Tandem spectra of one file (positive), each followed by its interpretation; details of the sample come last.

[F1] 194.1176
ions = [(194.1180, 1.000, "C11H16NO2+ precursor"), (135.0429, 0.404, "C8H7O2+"), (165.0107, 0.052), (148.9892, 0.047), (134.9567, 0.042), (108.9901, 0.036)]
Call: Ion formula C11H16NO2+; adduct and structure open. RT = 0.3 min

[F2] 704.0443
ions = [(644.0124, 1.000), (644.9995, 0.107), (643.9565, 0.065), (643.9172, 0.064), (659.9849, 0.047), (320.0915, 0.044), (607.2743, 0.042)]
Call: No annotation. RT = 1.1 min

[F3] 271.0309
ions = [(156.0113, 1.000, "C6H6NO2S+ from *S(=O)(=O)c1ccc(N)cc1"), (271.0311, 0.421, "C9H11N4O2S2+ precursor"), (108.0447, 0.109, "C6H6NO+"), (157.0140, 0.073)]
Call: Neutral formula C9H10N4O2S2 ([M+H]+); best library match sulfamethizole, SMILES Cc1nnc(NS(=O)(=O)c2ccc(N)cc2)s1. (Benzene and substituted derivatives). RT = 2.5 min

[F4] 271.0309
ions = [(156.0109, 1.000, "C6H6NO2S+ from *S(=O)(=O)c1ccc(N)cc1"), (271.0316, 0.378, "C9H11N4O2S2+ precursor"), (108.0449, 0.104, "C6H6NO+"), (157.0142, 0.079), (116.0286, 0.042), (92.0508, 0.041)]
Call: Level 2: sulfamethizole | C9H10N4O2S2 | [M+H]+ | c1cc(N)ccc1S(=O)(=O)Nc1nnc(C)s1. Class: Benzenoids > Benzene and substituted derivatives. RT = 2.5 min

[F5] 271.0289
ions = [(156.0112, 1.000, "C6H6NO2S+ from *S(=O)(=O)c1ccc(N)cc1"), (271.0308, 0.427, "C9H11N4O2S2+ precursor"), (108.0461, 0.167), (157.0150, 0.162), (92.0519, 0.117), (116.0281, 0.079, "C3H6N3S+"), (155.9050, 0.046)]
Call: sulfamethizole, Cc1nnc(NS(=O)(=O)c2ccc(N)cc2)s1; C9H10N4O2S2, [M+H]+. No standard was run. Class: Benzene and substituted derivatives. RT = 2.5 min.
Ranked candidates for C9H10N4O2S2 [M+H]+: sulfamethizole, Cc1nnc(NS(=O)(=O)c2ccc(N)cc2)s1 0.94; not listed 0.06

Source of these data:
Acquired on: maXis
Run type: blank
Dataset: DrugMetabolism
